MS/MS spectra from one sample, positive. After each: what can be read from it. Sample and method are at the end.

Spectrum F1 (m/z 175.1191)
	[60.0561, 73]
	[70.0655, 90] C4H8N+ (C2H7N3O2 lost)
	[71.0688, 4]
	[72.0812, 6] C4H10N+ (C2H5N3O2 lost)
	[73.0287, 2]
	[84.0810, 3]
	[85.0287, 2]
	[87.0443, 5]
	[88.0395, 2]
	[98.0602, 3]
	[112.0757, 2]
	[112.0870, 8] C5H10N3+ (CH5NO2 lost)
	[113.0711, 5] C5H9N2O+ (CH6N2O lost)
	[114.1027, 2] C5H12N3+ (CH3NO2 lost)
	[115.0867, 4] C5H11N2O+ (CH4N2O lost)
	[116.0707, 70] C5H10NO2+ (CH5N3 lost)
	[117.0741, 4]
	[128.1071, 3]
	[130.0975, 24] C5H12N3O+ (CH3NO lost)
	[133.0347, 4]
	[157.1087, 5] C6H13N4O+ (H2O lost)
	[158.0926, 24] C6H12N3O2+ (NH3 lost)
	[159.0768, 9]
	[175.1192, 100] C6H15N4O2+ precursor
Best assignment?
C6H14N4O2, seen as [M+H]+. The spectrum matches Arginine, C(CNC(=N)N)CC(N)C(=O)O (MSI level 2). Stereochemistry is not determined. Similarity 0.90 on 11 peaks. RT 0.3 min.

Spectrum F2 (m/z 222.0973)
	[60.0449, 4] C2H6NO+ (C6H10O5 lost)
	[84.0446, 24] C4H6NO+ (C4H10O5 lost)
	[96.0444, 6] C5H6NO+ (C3H10O5 lost)
	[97.0285, 3] C5H5O2+ (C3H11NO4 lost)
	[98.0601, 7] C5H8NO+ (C3H8O5 lost)
	[109.0285, 3] C6H5O2+ (C2H11NO4 lost)
	[126.0550, 68] C6H8NO2+ (C2H8O4 lost)
	[127.0390, 3] C6H7O3+ (C2H9NO3 lost)
	[127.0585, 5]
	[138.0550, 100] C7H8NO2+ (CH8O4 lost)
	[139.0585, 8]
	[144.0656, 30] C6H10NO3+ (C2H6O3 lost)
	[145.0692, 2]
	[168.0657, 23] C8H10NO3+ (3 H2O lost)
	[169.0693, 2]
	[186.0762, 17] C8H12NO4+ (2 H2O lost)
	[204.0868, 13] C8H14NO5+ (H2O lost)
Annotation?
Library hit: N-acetylglucosamine; C8H15NO6; [M+H]+; CC(=O)NC1C(O)OC(CO)C(O)C1O. Could also be N-Acetyl-D-Mannosamine (CC(O)=NC(C=O)C(O)C(O)C(O)CO). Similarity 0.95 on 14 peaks. RT 0.3 min.

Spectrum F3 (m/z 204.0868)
	[60.0449, 3]
	[84.0446, 20] C4H6NO+ (C4H8O4 lost)
	[96.0444, 8] C5H6NO+ (C3H8O4 lost)
	[97.0285, 4]
	[98.0601, 9] C5H8NO+ (C3H6O4 lost)
	[100.0757, 5] C5H10NO+ (C3H4O4 lost)
	[109.0285, 4]
	[126.0550, 51] C6H8NO2+ (C2H6O3 lost)
	[127.0390, 3]
	[127.0585, 3]
	[138.0550, 100] C7H8NO2+ (CH6O3 lost)
	[139.0585, 9]
	[144.0656, 30] C6H10NO3+ (C2H4O2 lost)
	[145.0692, 2]
	[168.0657, 13] C8H10NO3+ (2 H2O lost)
	[186.0762, 8] C8H12NO4+ (H2O lost)
	[204.0867, 4] C8H14NO5+ precursor
Which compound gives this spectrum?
Composition C8H14NO5+; not identified further. Likely class: Organooxygen compounds. RT 0.3 min.

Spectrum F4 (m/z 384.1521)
	[84.0446, 6] C4H6NO+
	[85.0286, 6] C4H5O2+
	[96.0445, 2]
	[97.0285, 2]
	[98.0601, 4]
	[126.0550, 30] C6H8NO2+
	[127.0391, 4]
	[138.0551, 100] C7H8NO2+
	[139.0587, 7]
	[144.0657, 14] C6H10NO3+
	[168.0657, 37] C8H10NO3+
	[169.0689, 3]
	[186.0762, 29] C8H12NO4+ (C6H14O7 lost)
	[187.0789, 2]
	[204.0869, 56] C8H14NO5+ (C6H12O6 lost)
	[205.0903, 5]
	[222.0975, 7] C8H16NO6+ (C6H10O5 lost)
	[366.1390, 2]
Annotation?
Gal.beta.1-4GlcNAc, CC(=O)NC1C(O)OC(CO)C(OC2OC(CO)C(O)C(O)C2O)C1O or a close isomer (C14H25NO11, [M+H]+). RT 0.3 min.
Ranked candidates for C14H25NO11 [M+H]+: Gal.beta.1-4GlcNAc, CC(=O)NC1C(O)OC(CO)C(OC2OC(CO)C(O)C(O)C2O)C1O (27%) | Glycan Lacto-N-biose, CC(=O)NC1C(O)OC(CO)C(O)C1OC1OC(CO)C(O)C(O)C1O (14%) | beta-Galp-(1->6)-GlcNAcp, CC(=O)NC1C(O)OC(COC2OC(CO)C(O)C(O)C2O)C(O)C1O (7%) | beta-GalpNAc-(1->2)-Galp, CC(=O)NC1C(OC2C(O)OC(CO)C(O)C2O)OC(CO)C(O)C1O (3%) | something else (49%)

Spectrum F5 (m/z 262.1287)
	[60.0813, 20] C3H10N+
	[70.0656, 4] C4H8N+ (C7H12O6 lost)
	[72.0812, 11] C4H10N+ (C7H10O6 lost)
	[84.0446, 9] C4H6NO+ (C7H14O5 lost)
	[84.0810, 12] C5H10N+ (C6H10O6 lost)
	[85.0286, 89] C4H5O2+ (C7H15NO4 lost)
	[87.0443, 9] C4H7O2+ (C7H13NO4 lost)
	[97.0284, 6] C5H5O2+ (C6H15NO4 lost)
	[98.9841, 5]
	[101.0235, 5] C4H5O3+ (C7H15NO3 lost)
	[102.0552, 4] C4H8NO2+ (C7H12O4 lost)
	[103.0390, 8] C4H7O3+ (C7H13NO3 lost)
	[118.0863, 20] C5H12NO2+ (C6H8O4 lost)
	[126.0550, 4] C6H8NO2+ (C5H12O4 lost)
	[127.0390, 5] C6H7O3+ (C5H13NO3 lost)
	[130.0502, 6] C5H8NO3+ (C6H12O3 lost)
	[130.0865, 10] C6H12NO2+ (C5H8O4 lost)
	[138.0551, 5] C7H8NO2+ (C4H12O4 lost)
	[144.1026, 6] C7H14NO2+ (C4H6O4 lost)
	[163.0279, 7]
	[198.1126, 9] C10H16NO3+ (CH2O2 + H2O lost)
	[203.0554, 6] C8H11O6+ (C3H9N lost)
	[215.1396, 12]
	[216.1236, 26] C10H18NO4+ (CH2O2 lost)
	[226.1077, 12] C11H16NO4+ (2 H2O lost)
	[244.1179, 34] C11H18NO5+ (H2O lost)
	[245.1205, 6]
	[262.1281, 100] C11H20NO6+ precursor
What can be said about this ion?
Fragments are those of a acylcarnitine. Mass fits CAR 4:1;O2, C11H19NO6, as [M+H]+. The places of the oxygens and of any double bond are not determined. RT 0.4 min.

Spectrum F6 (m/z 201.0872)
	[84.0446, 96] C4H6NO+ (C4H7NO3 lost)
	[85.0479, 4]
	[90.0551, 100] C3H8NO2+ (C5H5NO2 lost)
	[91.0584, 3]
	[110.0601, 3]
	[155.0816, 24] C7H11N2O2+ (CH2O2 lost)
	[156.0659, 2]
	[156.0853, 2]
	[156.1022, 3]
	[168.0657, 2]
	[183.0768, 3]
	[201.0876, 17] C8H13N2O4+ precursor
What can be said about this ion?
Composition C8H13N2O4+; not identified further. Likely class: Carboxylic acids and derivatives. RT 0.4 min.

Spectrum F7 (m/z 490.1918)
	[69.0340, 9] C4H5O+
	[81.0341, 2]
	[85.0287, 19] C4H5O2+
	[97.0286, 10] C5H5O2+
	[120.0810, 36] C8H10N+
	[127.0390, 15] C6H7O3+
	[132.0808, 18] C9H10N+
	[133.0843, 2]
	[140.0683, 8]
	[145.0500, 5] C6H9O4+
	[166.0865, 39] C9H12NO2+
	[167.0892, 3]
	[178.0869, 14] C10H12NO2+
	[241.1053, 3]
	[244.0978, 10] C14H14NO3+
	[246.1117, 8] C14H16NO3+
	[246.8706, 2]
	[264.1224, 26] C14H18NO4+
	[282.1333, 4] C14H20NO5+
	[292.1180, 38] C15H18NO5+ (C6H14O7 lost)
	[293.1206, 4]
	[310.1281, 100] C15H20NO6+ (C6H12O6 lost)
	[311.1293, 17]
	[472.1825, 15] C21H30NO11+ (H2O lost)
	[473.1799, 4]
What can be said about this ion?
Likely formula C21H31NO12 ([M+H]+, ion C21H32NO12+). Likely class: Carboxylic acids and derivatives. RT 0.5 min.
Ranked candidates for C21H31NO12 [M+H]+: O=C(O)C(Cc1ccccc1)NCC1(O)OCC(O)C(OC2OC(CO)C(O)C(O)C2O)C1O (24%) | O=C(O)C(Cc1ccccc1)NCC1(O)OC(CO)C(OC2OC(CO)C(O)C(O)C2O)C1O (in silico) (6%) | something else (70%)

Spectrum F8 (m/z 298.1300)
	[81.0700, 6]
	[87.0316, 6]
	[87.0443, 40] C4H7O2+
	[91.0542, 10] C7H7+
	[120.0809, 44] C8H10N+ (C6H10O6 lost)
	[121.0842, 5]
	[123.0441, 5]
	[130.0652, 9] C9H8N+ (C5H12O6 lost)
	[131.0578, 22]
	[132.0808, 23] C9H10N+ (C5H10O6 lost)
	[144.0812, 11] C10H10N+ (C4H10O6 lost)
	[156.0807, 9] C11H10N+ (C3H10O6 lost)
	[162.0910, 6] C10H12NO+ (C4H8O5 lost)
	[166.0863, 13] C9H12NO2+ (C5H8O4 lost)
	[175.0969, 7]
	[178.0863, 6] C10H12NO2+ (C4H8O4 lost)
	[198.0914, 12] C13H12NO+ (CH8O5 lost)
	[216.1024, 14] C13H14NO2+ (CH6O4 lost)
	[234.1127, 96] C13H16NO3+ (CH2O2 + H2O lost)
	[235.1162, 13]
	[237.1101, 6]
	[244.0970, 7] C14H14NO3+ (3 H2O lost)
	[252.1237, 15] C13H18NO4+ (CH2O2 lost)
	[262.1075, 67] C14H16NO4+ (2 H2O lost)
	[263.1111, 11]
	[280.1178, 100] C14H18NO5+ (H2O lost)
	[281.1218, 19]
	[298.1294, 7] C14H20NO6+ precursor
Annotation?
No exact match. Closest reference: a known compound, O=CC(NC(Cc1ccccc1)C(=O)O)C(O)C(O)C(O)CO ([M+H]+ 328.1391), shifted by -30.0106 (-CH2O). Formula C14H19NO6, [M+H]+. The link is tentative. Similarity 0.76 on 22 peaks. RT 0.6 min.

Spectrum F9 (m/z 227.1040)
	[70.0655, 46] C4H8N+ (C6H7NO4 lost)
	[71.0685, 2]
	[84.0446, 53] C4H6NO+ (C6H9NO3 lost)
	[85.0480, 2]
	[87.0442, 5]
	[89.0598, 5]
	[103.0391, 6]
	[108.0446, 3]
	[113.9639, 3]
	[116.0707, 100] C5H10NO2+ (C5H5NO2 lost)
	[117.0742, 6]
	[126.0551, 4] C6H8NO2+ (C4H7NO2 lost)
	[149.0598, 4]
	[153.0547, 10]
	[163.0972, 5]
	[163.9401, 3]
	[180.1019, 7]
	[181.0498, 6]
	[181.0970, 25] C9H13N2O2+ (CH2O2 lost)
	[182.1015, 3]
	[183.1130, 5] C9H15N2O2+ (CO2 lost)
	[191.0924, 2]
	[195.1227, 3]
	[209.0927, 26] C10H13N2O3+ (H2O lost)
	[210.0957, 3]
	[227.1050, 28] C10H15N2O4+ precursor
Identity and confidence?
Formula C10H14N2O4, ion [M+H]+. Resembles PyroGlu-Pro (C(=O)(C1CCC(=O)N1)N1CCCC1C(=O)O) but not peak for peak; possibly an isomer. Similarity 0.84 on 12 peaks. RT 0.6 min.

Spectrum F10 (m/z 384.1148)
	[118.0863, 17]
	[136.0618, 5] C5H6N5+ protonated adenine
	[162.0776, 9] C7H8N5+
	[188.0567, 4]
	[192.0516, 5]
	[206.0673, 6]
	[234.0630, 7] C9H8N5O3+ (C5H10O5 lost)
	[252.0728, 100] C9H10N5O4+ (C5H8O4 lost)
	[253.0757, 10]
	[339.0755, 3]
	[384.1150, 16] C14H18N5O8+ precursor
Identity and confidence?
Neutral formula C14H17N5O8 ([M+H]+); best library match S-N6-succinyladenosine, SMILES O=C(O)CC(Nc1ncnc2c1ncn2C1OC(CO)C(O)C1O)C(=O)O. A positional isomer or stereoisomer could give the same spectrum. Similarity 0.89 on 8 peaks. RT 0.6 min.

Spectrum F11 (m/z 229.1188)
	[55.0548, 3]
	[72.0812, 82] C4H10N+ (C6H7NO4 lost)
	[73.0845, 4]
	[84.0447, 71] C4H6NO+ (C6H11NO3 lost)
	[85.0480, 3]
	[86.0967, 5] C5H12N+ (C5H5NO4 lost)
	[116.0708, 9] C5H10NO2+ (C5H7NO2 lost)
	[118.0864, 62] C5H12NO2+ (C5H5NO2 lost)
	[119.0901, 3]
	[138.0915, 9] C8H12NO+ (C2H5NO3 lost)
	[155.1182, 8] C8H15N2O+ (C2H2O3 lost)
	[183.1132, 100] C9H15N2O2+ (CH2O2 lost)
	[184.1166, 11]
	[211.1089, 3]
	[229.1189, 14] C10H17N2O4+ precursor
Identity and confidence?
Composition C10H17N2O4+; not identified further. Likely class: Carboxylic acids and derivatives. RT 1.0 min.

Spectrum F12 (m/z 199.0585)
	[55.9350, 8]
	[74.0968, 22]
	[88.9686, 10]
	[93.0701, 11] C7H9+ (C2H2O5 lost)
	[95.0493, 48] C6H7O+ (C3H4O4 lost)
	[99.0444, 8] C5H7O2+ (C4H4O3 lost)
	[99.0807, 14] C6H11O+ (C3O4 lost)
	[109.0651, 12] C7H9O+ (C2H2O4 lost)
	[111.0805, 8] C7H11O+ (C2O4 lost)
	[123.0441, 25] C7H7O2+ (C2H4O3 lost)
	[125.0027, 13]
	[127.0754, 8] C7H11O2+ (C2O3 lost)
	[128.9509, 50]
	[135.0807, 13]
	[135.9457, 15]
	[139.0756, 11]
	[140.0469, 100] C7H8O3+•
	[141.0513, 10]
	[146.9615, 32]
	[153.0912, 16]
	[153.9558, 11]
	[154.0857, 9]
	[155.0705, 29] C8H11O3+ (CO2 lost)
	[158.0041, 8]
	[158.9616, 21]
	[171.0857, 15]
	[174.9856, 8]
	[181.0860, 11]
What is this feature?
Likely formula C9H10O5 ([M+H]+, ion C9H11O5+). RT 1.0 min.
Ranked candidates for C9H10O5 [M+H]+: Syringic acid, COc1cc(C(=O)O)cc(OC)c1O (22%) | 3-Hydroxy-4,5-dimethoxybenzoic acid, COc1cc(C(=O)O)cc(O)c1OC (11%) | something else (67%)

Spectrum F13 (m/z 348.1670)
	[85.0287, 10] C4H5O2+
	[97.0287, 4] C5H5O2+
	[127.0391, 3] C6H7O3+
	[145.0500, 5] C6H9O4+
	[151.0757, 100] C9H11O2+ (C6H15NO6 lost)
	[152.0790, 11]
	[169.0864, 5] C9H13O3+ (C6H13NO5 lost)
What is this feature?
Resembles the [M+NH4]+ spectrum of 3-[4-[(2S,3R,4S,5S,6R)-3,4,5-trihydroxy-6-(hydroxymethyl)oxan-2-yl]oxyphenyl]prop-2-enoic acid (O=C(O)C=Cc1ccc(OC2OC(CO)C(O)C(O)C2O)cc1, m/z 344.1340); the precursor differs by +H4. That gives C15H22O8 ([M+NH4]+). Suggests four more hydrogens. The link is tentative. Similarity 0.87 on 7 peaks. RT 1.0 min.

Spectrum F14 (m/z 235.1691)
	[57.0705, 17] C4H9+ (C11H14O2 lost)
	[73.0291, 4] C3H5O2+ (C12H18 lost)
	[83.0496, 3] C5H7O+ (C10H16O lost)
	[93.0705, 5] C7H9+ (C8H14O2 lost)
	[95.0497, 6] C6H7O+ (C9H16O lost)
	[95.0858, 6] C7H11+ (C8H12O2 lost)
	[105.0334, 3] C7H5O+ (C8H18O lost)
	[118.0858, 4]
	[124.0764, 3]
	[135.0806, 4] C9H11O+ (C6H12O lost)
	[144.9386, 4]
	[147.0802, 4] C10H11O+ (C5H12O lost)
	[149.0597, 4] C9H9O2+ (C6H14 lost)
	[153.0915, 8] C9H13O2+ (C6H10 lost)
	[155.1064, 38] C9H15O2+ (C6H8 lost)
	[173.1167, 5]
	[179.1068, 22] C11H15O2+ (C4H8 lost)
	[181.0865, 5]
	[183.1020, 6]
	[189.0433, 5]
	[190.1341, 6] C13H18O+•
	[193.9294, 6]
	[199.0961, 19]
	[201.1133, 6]
	[211.9412, 6]
	[212.9642, 4]
	[217.1070, 15]
	[235.1697, 100] C15H23O2+ precursor
Annotation?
Likely formula C15H22O2 ([M+H]+, ion C15H23O2+). RT 1.3 min.
Ranked candidates for C15H22O2 [M+H]+: 3,5-Di-tert-butylsalicylaldehyde, CC(C)(C)c1cc(C=O)c(O)c(C(C)(C)C)c1 (21%) | 3,5-Ditert-butyl-4-hydroxybenzaldehyde, CC(C)(C)c1cc(C=O)cc(C(C)(C)C)c1O (18%) | something else (61%)

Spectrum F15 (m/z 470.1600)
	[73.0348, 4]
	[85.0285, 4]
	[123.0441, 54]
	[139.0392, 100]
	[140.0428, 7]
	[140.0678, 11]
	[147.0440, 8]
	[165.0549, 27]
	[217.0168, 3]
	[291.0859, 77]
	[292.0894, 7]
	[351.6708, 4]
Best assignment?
No annotation. RT 1.3 min.

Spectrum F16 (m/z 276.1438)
	[73.0288, 9] C3H5O2+
	[74.0968, 3]
	[84.0810, 86] C5H10N+ (C7H12O6 lost)
	[85.0844, 5]
	[99.0806, 5] C6H11O+ (C6H11NO5 lost)
	[101.0599, 7] C5H9O2+ (C7H13NO4 lost)
	[102.0915, 26] C5H12NO+ (C7H10O5 lost)
	[123.0438, 3]
	[130.0864, 72] C6H12NO2+ (C6H10O4 lost)
	[131.0896, 4]
	[153.0910, 3]
	[201.0212, 2]
	[219.0315, 3]
	[230.1389, 100] C11H20NO4+ (CH2O2 lost)
	[231.1421, 15]
	[235.0951, 4]
	[235.1694, 4]
	[241.1071, 3]
	[243.0838, 2]
	[259.1151, 4]
	[276.1454, 14] C12H22NO6+ precursor
Identity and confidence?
Likely formula C12H21NO6 ([M+H]+, ion C12H22NO6+). RT 1.4 min.

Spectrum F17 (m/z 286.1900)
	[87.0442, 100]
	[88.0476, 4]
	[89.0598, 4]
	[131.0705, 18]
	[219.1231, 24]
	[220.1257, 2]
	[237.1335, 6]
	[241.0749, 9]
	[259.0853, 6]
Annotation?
Not annotated. RT 1.4 min.

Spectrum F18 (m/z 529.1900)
	[72.9478, 1]
	[99.8507, 1]
	[123.0436, 1] C7H7O2+
	[140.0679, 2]
	[147.0173, 1]
	[205.0474, 9] C9H10NaO4+
	[211.0759, 2] C14H11O2+
	[216.0140, 1]
	[222.0770, 1]
	[229.0686, 3] C8H14NaO6+
	[234.0856, 10] C11H15NaO4+•
	[235.0922, 2]
	[249.1141, 2] C14H17O4+
	[251.1257, 2] C12H20NaO4+
	[267.1216, 2]
	[283.1508, 3] C13H24NaO5+
	[284.1554, 2]
	[317.0836, 25] C11H18NaO9+
	[397.1449, 2] C17H26NaO9+ (C5H8O4 lost)
	[529.1893, 100] C22H34NaO13+ precursor
Best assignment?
Likely formula C22H34O13 ([M+Na]+, ion C22H34NaO13+). RT 1.7 min.

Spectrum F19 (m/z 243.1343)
	[69.0703, 7] C5H9+ (C6H10N2O4 lost)
	[84.0446, 76] C4H6NO+ (C7H13NO3 lost)
	[85.0479, 3]
	[86.0966, 96] C5H12N+ (C6H7NO4 lost)
	[87.0998, 5]
	[95.0492, 8]
	[96.0444, 6]
	[99.0442, 2]
	[103.0543, 4]
	[107.0493, 2]
	[109.0649, 3]
	[123.0804, 2]
	[129.0659, 39] C5H9N2O2+ (C6H10O2 lost)
	[130.0695, 2]
	[131.0492, 5]
	[132.1020, 52] C6H14NO2+ (C5H5NO2 lost)
	[133.1056, 4]
	[149.0962, 2]
	[153.0912, 4]
	[169.1335, 5] C9H17N2O+ (C2H2O3 lost)
	[197.1286, 100] C10H17N2O2+ (CH2O2 lost)
	[198.1319, 12]
	[207.1381, 2]
	[225.1241, 2] C11H17N2O3+ (H2O lost)
	[243.1350, 12] C11H19N2O4+ precursor
What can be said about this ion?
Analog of Pyroglutamylvaline (CC(C)C(NC(=O)C1CCC(=O)N1)C(=O)O); mass difference +14.0157, +CH2. That gives C11H18N2O4 ([M+H]+). Suggests one more CH2 (methylated form or homolog). The formula is firmer than the structure. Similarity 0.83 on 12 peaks. RT 1.7 min.

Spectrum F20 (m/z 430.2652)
	[59.0497, 3]
	[85.0287, 3]
	[87.0442, 33] C4H7O2+
	[89.0598, 74] C4H9O2+
	[90.0631, 3]
	[103.0390, 100] C4H7O3+
	[103.0752, 3]
	[104.0422, 4]
	[113.0597, 3]
	[121.0860, 4]
	[131.0703, 15] C6H11O3+
	[133.0860, 57] C6H13O3+
	[134.0893, 4]
	[147.0652, 14] C6H11O4+
	[157.0499, 3]
	[163.0969, 5] C7H15O4+
	[175.0969, 9] C8H15O4+
	[177.1123, 20] C8H17O4+
	[191.0916, 9] C8H15O5+
	[207.1226, 6] C9H19O5+
	[235.1180, 8] C10H19O6+ (C8H21NO4 lost)
	[279.1442, 3]
	[283.1734, 4]
	[339.2017, 6] C15H31O8+ (C3H9NO2 lost)
	[367.1968, 3]
	[385.2066, 39] C16H33O10+ (C2H7N lost)
	[386.2097, 7]
	[430.2641, 12] C18H40NO10+ precursor
Which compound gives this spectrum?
Likely formula C18H36O10 ([M+NH4]+, ion C18H40NO10+). RT 1.8 min.
Ranked candidates for C18H36O10 [M+NH4]+: CCOC(=O)COCCOCCOCCOCCOCCOCCOCCO (35%) | COC(=O)CCOCCOCCOCCOCCOCCOCCOCCO (13%) | something else (52%)

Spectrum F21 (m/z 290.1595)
	[73.0287, 9] C3H5O2+
	[88.0395, 100] C3H6NO2+
	[89.0427, 4]
	[98.0965, 23] C6H12N+ (C7H12O6 lost)
	[99.0441, 2]
	[101.0599, 8] C5H9O2+ (C8H15NO4 lost)
	[116.1070, 2]
	[123.0441, 4]
	[139.0390, 5] C7H7O3+ (C6H17NO3 lost)
	[144.1020, 42] C7H14NO2+ (C6H10O4 lost)
	[145.1057, 4]
	[175.0864, 2]
	[244.1544, 95] C12H22NO4+ (CH2O2 lost)
	[245.1577, 14]
	[290.1593, 17] C13H24NO6+ precursor
Which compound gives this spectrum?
Likely formula C13H23NO6 ([M+H]+, ion C13H24NO6+). RT 1.9 min.

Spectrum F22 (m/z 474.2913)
	[59.0498, 3]
	[87.0442, 26] C4H7O2+
	[89.0599, 76] C4H9O2+
	[90.0632, 3]
	[103.0391, 100] C4H7O3+
	[103.0753, 3]
	[104.0424, 4]
	[107.0703, 2]
	[113.0600, 3]
	[119.0703, 2]
	[121.0855, 3]
	[131.0703, 12] C6H11O3+
	[133.0860, 63] C6H13O3+
	[134.0892, 4]
	[147.0653, 14] C6H11O4+
	[157.0504, 3]
	[163.0966, 4]
	[175.0967, 8] C8H15O4+
	[177.1123, 20] C8H17O4+
	[191.0918, 6] C8H15O5+
	[207.1227, 5] C9H19O5+
	[221.1389, 4] C10H21O5+
	[235.1176, 9] C10H19O6+
	[383.2281, 3]
	[429.2331, 23] C18H37O11+ (C2H7N lost)
	[430.2344, 5]
	[447.3465, 3]
	[474.2903, 10] C20H44NO11+ precursor
What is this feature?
Likely formula C20H40O11 ([M+NH4]+, ion C20H44NO11+). RT 1.9 min.
Ranked candidates for C20H40O11 [M+NH4]+: CCOC(=O)COCCOCCOCCOCCOCCOCCOCCOCCO (in silico) (19%) | something else (81%)

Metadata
Source: Homo sapiens
MS platform: Q Exactive
Material: feces
Method: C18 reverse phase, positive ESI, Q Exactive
Time: day 0
Extract: ethanol-water (9:1)
Repository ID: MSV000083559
